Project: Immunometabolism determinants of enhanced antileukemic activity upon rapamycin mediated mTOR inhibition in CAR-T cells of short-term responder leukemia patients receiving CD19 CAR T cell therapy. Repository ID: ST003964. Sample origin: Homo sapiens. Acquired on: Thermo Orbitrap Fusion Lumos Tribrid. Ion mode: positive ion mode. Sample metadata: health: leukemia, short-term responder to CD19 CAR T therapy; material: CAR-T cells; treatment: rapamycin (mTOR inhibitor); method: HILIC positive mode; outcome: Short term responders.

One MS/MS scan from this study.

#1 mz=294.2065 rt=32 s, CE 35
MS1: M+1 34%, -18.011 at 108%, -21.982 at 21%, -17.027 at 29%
strong (>30%): 221.1173 [C13H17O3+ loss of C4H11N] 193.1218 [C12H17O2+ loss of C5H11NO] 164.0700 [C9H10NO2+ loss of C8H18O] 57.0697 [C4H9+]
medium (5-30%): 264.1618 236.9411 218.7797 190.0572 165.0541 [C9H9O3+ loss of C8H19N] 160.0873 [C11H12O+•] 138.1009 137.0594 [C8H9O2+ loss of C9H19NO] 85.0281 [C4H5O2+] 74.9333 50.0199

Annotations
1 (294.2065): The ion is C17H28NO3+.
